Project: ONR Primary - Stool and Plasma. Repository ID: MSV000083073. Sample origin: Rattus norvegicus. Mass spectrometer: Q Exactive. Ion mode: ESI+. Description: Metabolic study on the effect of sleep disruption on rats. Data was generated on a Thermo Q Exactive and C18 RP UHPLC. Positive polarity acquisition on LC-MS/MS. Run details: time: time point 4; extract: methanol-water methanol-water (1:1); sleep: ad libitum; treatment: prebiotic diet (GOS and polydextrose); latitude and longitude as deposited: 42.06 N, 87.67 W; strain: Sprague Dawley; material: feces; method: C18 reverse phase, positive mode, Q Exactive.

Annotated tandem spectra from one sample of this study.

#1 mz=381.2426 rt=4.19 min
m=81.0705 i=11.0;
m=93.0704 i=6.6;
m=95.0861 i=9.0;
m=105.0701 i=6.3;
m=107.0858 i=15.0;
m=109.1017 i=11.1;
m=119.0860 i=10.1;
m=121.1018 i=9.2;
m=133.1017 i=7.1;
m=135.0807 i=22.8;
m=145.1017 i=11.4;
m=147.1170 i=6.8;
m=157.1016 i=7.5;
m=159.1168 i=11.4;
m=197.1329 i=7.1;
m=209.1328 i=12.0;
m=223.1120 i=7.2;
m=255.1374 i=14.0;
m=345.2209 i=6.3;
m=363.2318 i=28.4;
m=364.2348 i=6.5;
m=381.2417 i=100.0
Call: Tentative composition C25H33O3+.
Peaks:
  m/z 81.0705 C6H9+
  m/z 93.0704 C7H9+
  m/z 95.0861 C7H11+
  m/z 105.0701 C8H9+
  m/z 107.0858 C8H11+
  m/z 109.1017 C8H13+
  m/z 119.0860 C9H11+
  m/z 121.1018 C9H13+
  m/z 133.1017 C10H13+
  m/z 135.0807 C9H11O+
  m/z 145.1017 C11H13+
  m/z 147.1170 C11H15+
  m/z 157.1016 C12H13+
  m/z 159.1168 C12H15+
  m/z 197.1329 C15H17+
  m/z 209.1328 C16H17+
  m/z 223.1120 C16H15O+
  m/z 255.1374 C17H19O2+
  m/z 345.2209 C25H29O+ (loss of 2 H2O)
  m/z 363.2318 C25H31O2+ (loss of H2O)
  m/z 381.2417 C25H33O3+ precursor

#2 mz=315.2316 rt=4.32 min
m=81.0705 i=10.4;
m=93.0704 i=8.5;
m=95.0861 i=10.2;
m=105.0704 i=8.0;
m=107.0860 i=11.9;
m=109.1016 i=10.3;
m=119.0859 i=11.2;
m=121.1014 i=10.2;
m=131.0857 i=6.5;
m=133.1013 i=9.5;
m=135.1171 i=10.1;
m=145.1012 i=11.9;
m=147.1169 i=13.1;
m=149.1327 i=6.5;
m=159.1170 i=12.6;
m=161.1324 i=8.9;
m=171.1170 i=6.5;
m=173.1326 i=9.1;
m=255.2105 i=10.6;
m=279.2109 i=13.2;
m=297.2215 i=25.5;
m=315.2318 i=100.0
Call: Level 3: related to the [M+H-H2O]+ ion of 9-acetyl-17-hydroxy-10,14-dimethyl-20-oxahexacyclo[11.9.0.0<2,10>.0<4,9>.0<14, 19>.0<19,21>]docosane, CC(=O)C12CCCCC1CC1C3CC4OC45CC(O)CCC5(C)C3CCC12C, with -C4H6 (-54.0470 Da). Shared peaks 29, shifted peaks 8. That gives C21H31O2+. The link is tentative.
Peaks:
  m/z 81.0705 C6H9+
  m/z 93.0704 C7H9+
  m/z 95.0861 C7H11+
  m/z 105.0704 C8H9+
  m/z 107.0860 C8H11+
  m/z 109.1016 C8H13+
  m/z 119.0859 C9H11+
  m/z 121.1014 C9H13+
  m/z 131.0857 C10H11+
  m/z 133.1013 C10H13+
  m/z 135.1171 C10H15+
  m/z 145.1012 C11H13+
  m/z 147.1169 C11H15+
  m/z 149.1327 C11H17+
  m/z 159.1170 C12H15+
  m/z 161.1324 C12H17+
  m/z 171.1170 C13H15+
  m/z 173.1326 C13H17+
  m/z 255.2105 C19H27+ (loss of C2H4O2)
  m/z 279.2109 C21H27+ (loss of 2 H2O)
  m/z 297.2215 C21H29O+ (loss of H2O)
  m/z 315.2318 C21H31O2+ precursor

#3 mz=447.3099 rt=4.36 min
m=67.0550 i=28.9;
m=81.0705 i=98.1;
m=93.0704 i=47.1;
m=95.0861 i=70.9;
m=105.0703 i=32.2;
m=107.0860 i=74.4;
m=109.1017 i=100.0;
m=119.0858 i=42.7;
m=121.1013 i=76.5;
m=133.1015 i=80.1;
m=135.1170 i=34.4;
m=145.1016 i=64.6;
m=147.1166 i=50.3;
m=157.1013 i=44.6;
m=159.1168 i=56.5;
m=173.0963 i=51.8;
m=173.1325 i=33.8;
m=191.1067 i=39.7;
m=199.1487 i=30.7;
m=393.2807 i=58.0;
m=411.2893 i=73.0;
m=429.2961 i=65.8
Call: Level 3: related to the [M+H-H2O]+ ion of cholic acid, CC(CCC(=O)O)C1CCC2C3C(O)CC4CC(O)CCC4(C)C3CC(O)C12C, with +C3H4O (+56.0262 Da). (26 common, 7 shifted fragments) Ion formula C27H43O5+. The formula is firmer than the structure.
Peaks:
  m/z 67.0550 C5H7+
  m/z 81.0705 C6H9+
  m/z 93.0704 C7H9+
  m/z 95.0861 C7H11+
  m/z 105.0703 C8H9+
  m/z 107.0860 C8H11+
  m/z 109.1017 C8H13+
  m/z 119.0858 C9H11+
  m/z 121.1013 C9H13+
  m/z 133.1015 C10H13+
  m/z 135.1170 C10H15+
  m/z 145.1016 C11H13+
  m/z 147.1166 C11H15+
  m/z 157.1013 C12H13+
  m/z 159.1168 C12H15+
  m/z 173.0963 C12H13O+
  m/z 173.1325 C13H17+
  m/z 199.1487 C15H19+
  m/z 393.2807 C27H37O2+ (loss of 3 H2O)
  m/z 411.2893 C27H39O3+ (loss of 2 H2O)

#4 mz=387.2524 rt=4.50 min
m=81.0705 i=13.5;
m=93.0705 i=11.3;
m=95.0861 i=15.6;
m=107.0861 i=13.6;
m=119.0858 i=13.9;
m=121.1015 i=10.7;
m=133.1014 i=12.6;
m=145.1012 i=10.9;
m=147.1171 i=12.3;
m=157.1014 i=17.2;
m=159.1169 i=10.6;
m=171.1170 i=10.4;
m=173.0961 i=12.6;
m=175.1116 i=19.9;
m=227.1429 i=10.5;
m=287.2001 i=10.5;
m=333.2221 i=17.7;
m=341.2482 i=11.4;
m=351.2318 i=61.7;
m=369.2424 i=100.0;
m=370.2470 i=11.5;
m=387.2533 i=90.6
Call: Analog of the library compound (CC(CCC(=O)O)C1CCC2C3CC(=O)C4CC(=O)CCC4(C)C3CCC12C); mass difference -2.0157, -H2. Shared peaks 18, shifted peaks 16. Formula C24H34O4, [M+H]+. The scaffold is a hypothesis.
Peaks:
  m/z 93.0705 C7H9+
  m/z 95.0861 C7H11+
  m/z 107.0861 C8H11+
  m/z 119.0858 C9H11+
  m/z 121.1015 C9H13+
  m/z 133.1014 C10H13+
  m/z 145.1012 C11H13+
  m/z 147.1171 C11H15+
  m/z 157.1014 C12H13+
  m/z 159.1169 C12H15+
  m/z 171.1170 C13H15+
  m/z 173.0961 C12H13O+
  m/z 175.1116 C12H15O+
  m/z 227.1429 C16H19O+
  m/z 333.2221 C24H29O+ (loss of 3 H2O)
  m/z 351.2318 C24H31O2+ (loss of 2 H2O)
  m/z 369.2424 C24H33O3+ (loss of H2O)
  m/z 387.2533 C24H35O4+ precursor

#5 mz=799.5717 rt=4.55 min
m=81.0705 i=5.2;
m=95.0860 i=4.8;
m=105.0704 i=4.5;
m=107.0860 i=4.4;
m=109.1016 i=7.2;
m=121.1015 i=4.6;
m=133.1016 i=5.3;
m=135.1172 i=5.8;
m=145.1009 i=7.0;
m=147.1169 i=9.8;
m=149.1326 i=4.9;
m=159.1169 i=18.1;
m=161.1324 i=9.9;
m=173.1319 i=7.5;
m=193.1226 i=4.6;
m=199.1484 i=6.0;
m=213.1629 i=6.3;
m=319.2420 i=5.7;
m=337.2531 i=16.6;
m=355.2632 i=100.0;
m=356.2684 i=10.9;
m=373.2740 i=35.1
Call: The ion is C48H79O9+. This ion alone may not settle the call.
Peaks:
  m/z 81.0705 C6H9+
  m/z 95.0860 C7H11+
  m/z 105.0704 C8H9+
  m/z 107.0860 C8H11+
  m/z 109.1016 C8H13+
  m/z 121.1015 C9H13+
  m/z 133.1016 C10H13+
  m/z 135.1172 C10H15+
  m/z 145.1009 C11H13+
  m/z 147.1169 C11H15+
  m/z 149.1326 C11H17+
  m/z 159.1169 C12H15+
  m/z 161.1324 C12H17+
  m/z 193.1226 C12H17O2+
  m/z 199.1484 C15H19+
  m/z 319.2420 C24H31+
  m/z 337.2531 C24H33O+
  m/z 355.2632 C24H35O2+
  m/z 373.2740 C24H37O3+

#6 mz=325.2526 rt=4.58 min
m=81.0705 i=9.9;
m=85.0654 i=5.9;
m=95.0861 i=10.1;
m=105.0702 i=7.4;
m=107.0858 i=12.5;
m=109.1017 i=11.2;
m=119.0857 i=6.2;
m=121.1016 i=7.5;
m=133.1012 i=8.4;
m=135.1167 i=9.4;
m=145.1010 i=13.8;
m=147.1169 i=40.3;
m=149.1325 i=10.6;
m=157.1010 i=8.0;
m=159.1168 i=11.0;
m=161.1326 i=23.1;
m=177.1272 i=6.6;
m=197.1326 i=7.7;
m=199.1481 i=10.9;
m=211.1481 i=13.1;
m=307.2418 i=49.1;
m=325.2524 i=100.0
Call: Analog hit: Lithocholic acid | CC(CCC(=O)O)C1CCC2C3CCC4CC(O)CCC4(C)C3CCC12C | [M+H-2H2O]+ | delta -16.0313 | -CH4. (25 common, 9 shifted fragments) That gives C23H33O+. The scaffold is a hypothesis.
Peaks:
  m/z 81.0705 C6H9+
  m/z 85.0654 C5H9O+
  m/z 95.0861 C7H11+
  m/z 105.0702 C8H9+
  m/z 107.0858 C8H11+
  m/z 109.1017 C8H13+
  m/z 119.0857 C9H11+
  m/z 121.1016 C9H13+
  m/z 133.1012 C10H13+
  m/z 135.1167 C10H15+
  m/z 145.1010 C11H13+
  m/z 147.1169 C11H15+
  m/z 149.1325 C11H17+
  m/z 157.1010 C12H13+
  m/z 159.1168 C12H15+
  m/z 161.1326 C12H17+
  m/z 177.1272 C12H17O+
  m/z 197.1326 C15H17+
  m/z 199.1481 C15H19+
  m/z 211.1481 C16H19+
  m/z 307.2418 C23H31+ (loss of H2O)
  m/z 325.2524 C23H33O+ precursor

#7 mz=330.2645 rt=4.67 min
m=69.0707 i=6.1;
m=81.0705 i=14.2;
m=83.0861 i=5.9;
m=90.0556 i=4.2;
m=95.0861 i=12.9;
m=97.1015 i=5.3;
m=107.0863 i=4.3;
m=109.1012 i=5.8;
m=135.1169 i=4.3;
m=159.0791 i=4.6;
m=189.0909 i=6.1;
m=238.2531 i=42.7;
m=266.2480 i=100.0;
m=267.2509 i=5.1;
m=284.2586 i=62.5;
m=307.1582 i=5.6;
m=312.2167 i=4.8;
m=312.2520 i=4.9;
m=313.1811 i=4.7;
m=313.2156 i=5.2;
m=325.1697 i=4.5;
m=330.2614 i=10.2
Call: Tentative composition C18H36NO4+.
Peaks:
  m/z 69.0707 C5H9+
  m/z 81.0705 C6H9+
  m/z 83.0861 C6H11+
  m/z 90.0556 C3H8NO2+
  m/z 95.0861 C7H11+
  m/z 97.1015 C7H13+
  m/z 107.0863 C8H11+
  m/z 109.1012 C8H13+
  m/z 135.1169 C10H15+
  m/z 238.2531 C16H32N+ (loss of C2H4O4)
  m/z 266.2480 C17H32NO+ (loss of CH2O2 + H2O)
  m/z 284.2586 C17H34NO2+ (loss of CH2O2)
  m/z 330.2614 C18H36NO4+ precursor
Ranked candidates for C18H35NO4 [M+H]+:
  2-aminooctadecanedioic acid, NC(CCCCCCCCCCCCCCCC(=O)O)C(=O)O (0.44)
  CCCCCCCCCCCCNC(CCCC(=O)O)C(=O)O (0.03)
  not listed (0.53)

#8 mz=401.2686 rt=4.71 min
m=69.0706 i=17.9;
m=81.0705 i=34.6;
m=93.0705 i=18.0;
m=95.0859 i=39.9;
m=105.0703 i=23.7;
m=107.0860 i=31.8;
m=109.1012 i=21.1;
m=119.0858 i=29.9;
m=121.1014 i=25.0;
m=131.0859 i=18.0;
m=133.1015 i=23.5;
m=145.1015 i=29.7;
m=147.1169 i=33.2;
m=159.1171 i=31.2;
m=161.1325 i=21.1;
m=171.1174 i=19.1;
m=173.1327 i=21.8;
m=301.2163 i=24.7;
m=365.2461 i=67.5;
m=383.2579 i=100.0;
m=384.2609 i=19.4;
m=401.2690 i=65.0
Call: The ion is C25H37O4+.
Peaks:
  m/z 69.0706 C5H9+
  m/z 81.0705 C6H9+
  m/z 93.0705 C7H9+
  m/z 95.0859 C7H11+
  m/z 105.0703 C8H9+
  m/z 107.0860 C8H11+
  m/z 109.1012 C8H13+
  m/z 119.0858 C9H11+
  m/z 121.1014 C9H13+
  m/z 131.0859 C10H11+
  m/z 133.1015 C10H13+
  m/z 145.1015 C11H13+
  m/z 147.1169 C11H15+
  m/z 159.1171 C12H15+
  m/z 161.1325 C12H17+
  m/z 171.1174 C13H15+
  m/z 173.1327 C13H17+
  m/z 301.2163 C20H29O2+
  m/z 383.2579 C25H35O3+ (loss of H2O)
  m/z 401.2690 C25H37O4+ precursor

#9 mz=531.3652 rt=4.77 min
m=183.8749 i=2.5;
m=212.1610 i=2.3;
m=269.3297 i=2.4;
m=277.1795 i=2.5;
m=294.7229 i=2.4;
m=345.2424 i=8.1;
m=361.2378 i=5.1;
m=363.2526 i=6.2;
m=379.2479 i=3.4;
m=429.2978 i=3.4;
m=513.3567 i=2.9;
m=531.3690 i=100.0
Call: Likely formula C30H52O6 ([M+Na]+, ion C30H52NaO6+). Likely class: Prenol lipids.
Peaks:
  m/z 277.1795 C17H25O3+
  m/z 361.2378 C22H33O4+
  m/z 429.2978 C25H42NaO4+
  m/z 513.3567 C30H50NaO5+ (loss of H2O)
  m/z 531.3690 C30H52NaO6+ precursor
Ranked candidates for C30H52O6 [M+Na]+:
  CC(C)=CCCC1(C)OC(C)(C2CCC(C3(C)CCC(C4(C)CCC(C(C)(C)O)O4)O3)O2)CCC1O (0.44)
  CC(C)=CCCC(C)(O)C1CCC(C)(C2CCC(C3(C)CCC(C4(C)CCC(C(C)(C)O)O4)O3)O2)O1 (0.12)
  CC(C)=CCCC(C)(O)C1CCC(C)(C2CCC(C3(C)CCC(C(C)(O)CC=CC(C)(C)O)O3)O2)O1 (0.07)
  CC(=CCCC(C)(O)C1CCC(C2(C)CCC(C3(C)CCC(C(C)(C)O)O3)O2)O1)CCC1OC1(C)C (0.03)
  CC(C)C1CCC(C)(C2CCC(C)(C3CCC(C4(C)CCC(C5(C)CCC(C(C)(C)O)O5)O4)O3)O2)O1 (in silico) (0.03)
  not listed (0.31)

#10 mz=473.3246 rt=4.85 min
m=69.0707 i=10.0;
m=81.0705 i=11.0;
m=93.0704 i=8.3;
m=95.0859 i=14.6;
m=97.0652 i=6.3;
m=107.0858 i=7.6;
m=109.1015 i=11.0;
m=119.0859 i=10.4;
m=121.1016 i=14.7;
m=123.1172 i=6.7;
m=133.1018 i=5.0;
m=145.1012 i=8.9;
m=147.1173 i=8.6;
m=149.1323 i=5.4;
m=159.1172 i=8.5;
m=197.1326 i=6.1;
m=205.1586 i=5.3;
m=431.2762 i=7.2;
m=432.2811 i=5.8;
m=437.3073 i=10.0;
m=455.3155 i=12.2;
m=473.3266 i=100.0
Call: Likely formula C27H46O5 ([M+Na]+, ion C27H46NaO5+).
Peaks:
  m/z 69.0707 C5H9+
  m/z 81.0705 C6H9+
  m/z 93.0704 C7H9+
  m/z 95.0859 C7H11+
  m/z 97.0652 C6H9O+
  m/z 107.0858 C8H11+
  m/z 109.1015 C8H13+
  m/z 119.0859 C9H11+
  m/z 121.1016 C9H13+
  m/z 123.1172 C9H15+
  m/z 133.1018 C10H13+
  m/z 145.1012 C11H13+
  m/z 147.1173 C11H15+
  m/z 149.1323 C11H17+
  m/z 159.1172 C12H15+
  m/z 197.1326 C15H17+
  m/z 205.1586 C14H21O+
  m/z 431.2762 C24H40NaO5+ (loss of C3H6)
  m/z 455.3155 C27H44NaO4+ (loss of H2O)
  m/z 473.3266 C27H46NaO5+ precursor

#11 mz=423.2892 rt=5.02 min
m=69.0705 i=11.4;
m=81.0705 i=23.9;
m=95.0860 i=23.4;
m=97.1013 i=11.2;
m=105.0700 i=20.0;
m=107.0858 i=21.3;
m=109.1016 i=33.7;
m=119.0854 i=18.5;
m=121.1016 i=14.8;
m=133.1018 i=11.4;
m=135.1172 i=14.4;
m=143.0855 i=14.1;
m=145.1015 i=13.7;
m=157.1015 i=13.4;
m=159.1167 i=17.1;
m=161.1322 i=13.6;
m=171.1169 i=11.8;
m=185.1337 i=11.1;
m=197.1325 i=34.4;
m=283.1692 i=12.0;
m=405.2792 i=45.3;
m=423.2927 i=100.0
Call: The ion is C28H39O3+.
Peaks:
  m/z 69.0705 C5H9+
  m/z 81.0705 C6H9+
  m/z 95.0860 C7H11+
  m/z 97.1013 C7H13+
  m/z 105.0700 C8H9+
  m/z 107.0858 C8H11+
  m/z 109.1016 C8H13+
  m/z 119.0854 C9H11+
  m/z 121.1016 C9H13+
  m/z 133.1018 C10H13+
  m/z 135.1172 C10H15+
  m/z 143.0855 C11H11+
  m/z 145.1015 C11H13+
  m/z 157.1015 C12H13+
  m/z 159.1167 C12H15+
  m/z 161.1322 C12H17+
  m/z 171.1169 C13H15+
  m/z 185.1337 C14H17+
  m/z 197.1325 C15H17+
  m/z 283.1692 C19H23O2+
  m/z 405.2792 C28H37O2+ (loss of H2O)
  m/z 423.2927 C28H39O3+ precursor

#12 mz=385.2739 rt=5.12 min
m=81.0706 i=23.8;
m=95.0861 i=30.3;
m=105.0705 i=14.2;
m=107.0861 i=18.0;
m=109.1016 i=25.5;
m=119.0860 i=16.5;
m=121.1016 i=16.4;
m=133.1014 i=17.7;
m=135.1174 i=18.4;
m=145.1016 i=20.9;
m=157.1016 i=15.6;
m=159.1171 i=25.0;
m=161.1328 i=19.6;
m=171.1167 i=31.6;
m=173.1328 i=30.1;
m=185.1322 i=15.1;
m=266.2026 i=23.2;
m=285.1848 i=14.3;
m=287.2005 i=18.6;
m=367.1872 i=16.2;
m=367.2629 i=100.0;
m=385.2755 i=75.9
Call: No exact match. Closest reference: Muricholic acid, CC(CCC(=O)O)C1CCC2C3C(O)C(O)C4CC(O)CCC4(C)C3CCC12C ([M+H-2H2O]+ 373.2737), shifted by +12.0000 (+C). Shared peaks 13, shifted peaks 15. That gives C25H37O3+. The link is tentative.
Peaks:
  m/z 81.0706 C6H9+
  m/z 95.0861 C7H11+
  m/z 105.0705 C8H9+
  m/z 107.0861 C8H11+
  m/z 109.1016 C8H13+
  m/z 119.0860 C9H11+
  m/z 121.1016 C9H13+
  m/z 133.1014 C10H13+
  m/z 135.1174 C10H15+
  m/z 145.1016 C11H13+
  m/z 157.1016 C12H13+
  m/z 159.1171 C12H15+
  m/z 161.1328 C12H17+
  m/z 171.1167 C13H15+
  m/z 173.1328 C13H17+
  m/z 185.1322 C14H17+
  m/z 266.2026 C20H26+•
  m/z 367.2629 C25H35O2+ (loss of H2O)
  m/z 385.2755 C25H37O3+ precursor

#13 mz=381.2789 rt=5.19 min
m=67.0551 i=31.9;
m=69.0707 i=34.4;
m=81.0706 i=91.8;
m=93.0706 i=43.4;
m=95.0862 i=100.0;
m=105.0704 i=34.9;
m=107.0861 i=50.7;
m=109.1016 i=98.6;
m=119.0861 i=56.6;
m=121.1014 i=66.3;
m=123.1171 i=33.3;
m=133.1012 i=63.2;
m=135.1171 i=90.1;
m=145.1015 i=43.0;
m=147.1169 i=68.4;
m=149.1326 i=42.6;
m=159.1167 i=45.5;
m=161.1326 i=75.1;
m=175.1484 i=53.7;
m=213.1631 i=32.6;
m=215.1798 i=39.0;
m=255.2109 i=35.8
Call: Tentative composition C26H37O2+.
Peaks:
  m/z 67.0551 C5H7+
  m/z 69.0707 C5H9+
  m/z 81.0706 C6H9+
  m/z 93.0706 C7H9+
  m/z 95.0862 C7H11+
  m/z 105.0704 C8H9+
  m/z 107.0861 C8H11+
  m/z 109.1016 C8H13+
  m/z 119.0861 C9H11+
  m/z 121.1014 C9H13+
  m/z 123.1171 C9H15+
  m/z 133.1012 C10H13+
  m/z 135.1171 C10H15+
  m/z 145.1015 C11H13+
  m/z 147.1169 C11H15+
  m/z 149.1326 C11H17+
  m/z 159.1167 C12H15+
  m/z 161.1326 C12H17+
  m/z 175.1484 C13H19+
  m/z 215.1798 C16H23+
  m/z 255.2109 C19H27+

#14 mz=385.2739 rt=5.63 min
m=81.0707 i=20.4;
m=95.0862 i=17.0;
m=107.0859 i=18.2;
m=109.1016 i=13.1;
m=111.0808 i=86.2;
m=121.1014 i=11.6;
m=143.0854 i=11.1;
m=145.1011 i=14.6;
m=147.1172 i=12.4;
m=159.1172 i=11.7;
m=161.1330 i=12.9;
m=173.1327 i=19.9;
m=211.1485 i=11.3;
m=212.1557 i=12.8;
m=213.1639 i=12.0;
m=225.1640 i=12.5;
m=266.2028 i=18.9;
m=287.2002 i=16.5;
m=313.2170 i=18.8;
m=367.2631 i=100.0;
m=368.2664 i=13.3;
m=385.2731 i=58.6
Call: The ion is C25H37O3+. Likely class: Steroids and steroid derivatives.
Peaks:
  m/z 81.0707 C6H9+
  m/z 95.0862 C7H11+
  m/z 107.0859 C8H11+
  m/z 109.1016 C8H13+
  m/z 111.0808 C7H11O+
  m/z 121.1014 C9H13+
  m/z 143.0854 C11H11+
  m/z 145.1011 C11H13+
  m/z 147.1172 C11H15+
  m/z 159.1172 C12H15+
  m/z 161.1330 C12H17+
  m/z 173.1327 C13H17+
  m/z 211.1485 C16H19+
  m/z 212.1557 C16H20+•
  m/z 213.1639 C16H21+
  m/z 225.1640 C17H21+
  m/z 266.2028 C20H26+•
  m/z 287.2002 C19H27O2+ (loss of C6H10O)
  m/z 313.2170 C21H29O2+ (loss of C4H8O)
  m/z 367.2631 C25H35O2+ (loss of H2O)
  m/z 385.2731 C25H37O3+ precursor

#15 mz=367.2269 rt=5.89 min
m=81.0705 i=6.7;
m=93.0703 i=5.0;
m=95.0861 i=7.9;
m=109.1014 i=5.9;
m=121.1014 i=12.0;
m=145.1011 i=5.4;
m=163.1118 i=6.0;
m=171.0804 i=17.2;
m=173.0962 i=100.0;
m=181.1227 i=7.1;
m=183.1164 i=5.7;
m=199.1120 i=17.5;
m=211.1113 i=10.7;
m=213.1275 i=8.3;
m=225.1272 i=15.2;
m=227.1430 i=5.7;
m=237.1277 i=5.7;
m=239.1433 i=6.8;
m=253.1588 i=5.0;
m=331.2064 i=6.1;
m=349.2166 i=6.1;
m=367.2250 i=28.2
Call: The ion is C24H31O3+. Likely class: Steroids and steroid derivatives.
Peaks:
  m/z 81.0705 C6H9+
  m/z 93.0703 C7H9+
  m/z 95.0861 C7H11+
  m/z 109.1014 C8H13+
  m/z 121.1014 C9H13+
  m/z 145.1011 C11H13+
  m/z 163.1118 C11H15O+
  m/z 171.0804 C12H11O+
  m/z 173.0962 C12H13O+
  m/z 181.1227 C11H17O2+
  m/z 183.1164 C14H15+
  m/z 199.1120 C14H15O+
  m/z 211.1113 C15H15O+
  m/z 213.1275 C15H17O+
  m/z 225.1272 C16H17O+
  m/z 227.1430 C16H19O+
  m/z 237.1277 C17H17O+
  m/z 239.1433 C17H19O+
  m/z 253.1588 C18H21O+
  m/z 331.2064 C24H27O+ (loss of 2 H2O)
  m/z 349.2166 C24H29O2+ (loss of H2O)
  m/z 367.2250 C24H31O3+ precursor

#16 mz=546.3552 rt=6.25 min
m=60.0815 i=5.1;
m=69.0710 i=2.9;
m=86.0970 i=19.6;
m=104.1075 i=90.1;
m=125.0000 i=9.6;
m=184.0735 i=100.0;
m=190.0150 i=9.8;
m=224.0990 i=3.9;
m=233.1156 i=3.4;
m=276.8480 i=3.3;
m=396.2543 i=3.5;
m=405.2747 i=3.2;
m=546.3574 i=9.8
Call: LPC 20:3, C28H52NO7P, [M+H]+; lysophosphatidylcholine by its class-specific fragments.
Peaks:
  m/z 60.0815 C3H10N+
  m/z 86.0970 C5H12N+
  m/z 104.1075 C5H14NO+
  m/z 125.0000 C2H6O4P+
  m/z 184.0735 C5H15NO4P+
  m/z 546.3574 C28H53NO7P+ precursor

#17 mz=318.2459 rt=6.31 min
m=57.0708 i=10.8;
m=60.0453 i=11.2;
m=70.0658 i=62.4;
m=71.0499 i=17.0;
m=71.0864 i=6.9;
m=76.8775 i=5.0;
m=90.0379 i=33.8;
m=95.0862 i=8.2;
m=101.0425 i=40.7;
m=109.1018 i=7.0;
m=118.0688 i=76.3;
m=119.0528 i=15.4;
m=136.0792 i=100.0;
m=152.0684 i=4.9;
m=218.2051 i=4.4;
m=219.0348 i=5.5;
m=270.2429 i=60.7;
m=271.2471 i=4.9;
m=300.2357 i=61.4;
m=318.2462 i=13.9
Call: Likely formula C17H35NO2S ([M+H]+, ion C17H36NO2S+).
Peaks:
  m/z 57.0708 C4H9+
  m/z 60.0453 C2H6NO+
  m/z 70.0658 C4H8N+
  m/z 71.0499 C4H7O+
  m/z 71.0864 C5H11+
  m/z 90.0379 C3H8NS+
  m/z 95.0862 C7H11+
  m/z 101.0425 C5H9S+
  m/z 109.1018 C8H13+
  m/z 118.0688 C5H12NS+
  m/z 119.0528 C5H11OS+
  m/z 136.0792 C5H14NOS+
  m/z 270.2429 C16H32NO2+ (loss of CH4S)
  m/z 300.2357 C17H34NOS+ (loss of H2O)
  m/z 318.2462 C17H36NO2S+ precursor
Ranked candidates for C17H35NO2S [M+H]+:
  N-(1-hydroxy-4-methylsulfanylbutan-2-yl)dodecanamide, CCCCCCCCCCCC(=O)NC(CO)CCSC (0.23)
  not listed (0.77)

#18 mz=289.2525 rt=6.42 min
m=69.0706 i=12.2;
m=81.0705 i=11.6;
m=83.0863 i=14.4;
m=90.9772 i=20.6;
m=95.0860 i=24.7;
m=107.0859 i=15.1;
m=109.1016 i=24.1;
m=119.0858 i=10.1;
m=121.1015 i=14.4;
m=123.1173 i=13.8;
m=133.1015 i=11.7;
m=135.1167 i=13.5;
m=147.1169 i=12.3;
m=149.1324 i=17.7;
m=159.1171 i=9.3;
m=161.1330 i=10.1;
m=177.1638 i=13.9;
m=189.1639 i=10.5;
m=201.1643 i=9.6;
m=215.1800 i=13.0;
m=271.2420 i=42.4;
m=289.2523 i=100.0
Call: The ion is C20H33O+.
Peaks:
  m/z 69.0706 C5H9+
  m/z 81.0705 C6H9+
  m/z 83.0863 C6H11+
  m/z 95.0860 C7H11+
  m/z 107.0859 C8H11+
  m/z 109.1016 C8H13+
  m/z 119.0858 C9H11+
  m/z 121.1015 C9H13+
  m/z 123.1173 C9H15+
  m/z 133.1015 C10H13+
  m/z 135.1167 C10H15+
  m/z 147.1169 C11H15+
  m/z 149.1324 C11H17+
  m/z 159.1171 C12H15+
  m/z 161.1330 C12H17+
  m/z 177.1638 C13H21+
  m/z 189.1639 C14H21+
  m/z 201.1643 C15H21+ (loss of C5H12O)
  m/z 215.1800 C16H23+ (loss of C4H10O)
  m/z 271.2420 C20H31+ (loss of H2O)
  m/z 289.2523 C20H33O+ precursor

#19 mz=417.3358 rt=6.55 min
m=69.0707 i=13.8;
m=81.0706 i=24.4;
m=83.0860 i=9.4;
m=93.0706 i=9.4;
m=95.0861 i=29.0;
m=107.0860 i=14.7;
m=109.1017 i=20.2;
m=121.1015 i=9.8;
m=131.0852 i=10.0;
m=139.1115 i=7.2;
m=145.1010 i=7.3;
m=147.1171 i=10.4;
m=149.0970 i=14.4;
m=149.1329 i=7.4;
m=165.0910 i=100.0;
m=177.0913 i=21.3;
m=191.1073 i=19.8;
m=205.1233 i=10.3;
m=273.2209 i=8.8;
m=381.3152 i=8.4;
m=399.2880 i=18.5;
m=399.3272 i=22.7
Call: The ion is C27H45O3+.
Peaks:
  m/z 69.0707 C5H9+
  m/z 81.0706 C6H9+
  m/z 83.0860 C6H11+
  m/z 93.0706 C7H9+
  m/z 95.0861 C7H11+
  m/z 107.0860 C8H11+
  m/z 109.1017 C8H13+
  m/z 121.1015 C9H13+
  m/z 131.0852 C10H11+
  m/z 139.1115 C9H15O+
  m/z 145.1010 C11H13+
  m/z 147.1171 C11H15+
  m/z 149.0970 C10H13O+
  m/z 149.1329 C11H17+
  m/z 165.0910 C10H13O2+
  m/z 177.0913 C11H13O2+
  m/z 191.1073 C12H15O2+
  m/z 205.1233 C13H17O2+
  m/z 273.2209 C19H29O+
  m/z 381.3152 C27H41O+ (loss of 2 H2O)
  m/z 399.3272 C27H43O2+ (loss of H2O)

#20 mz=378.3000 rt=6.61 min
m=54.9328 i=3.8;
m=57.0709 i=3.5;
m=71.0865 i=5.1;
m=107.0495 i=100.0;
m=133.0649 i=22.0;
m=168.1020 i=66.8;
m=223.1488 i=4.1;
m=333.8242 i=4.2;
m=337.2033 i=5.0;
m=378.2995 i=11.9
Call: The ion is C23H40NO3+.
Peaks:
  m/z 71.0865 C5H11+
  m/z 107.0495 C7H7O+
  m/z 133.0649 C9H9O+
  m/z 168.1020 C9H14NO2+
  m/z 378.2995 C23H40NO3+ precursor
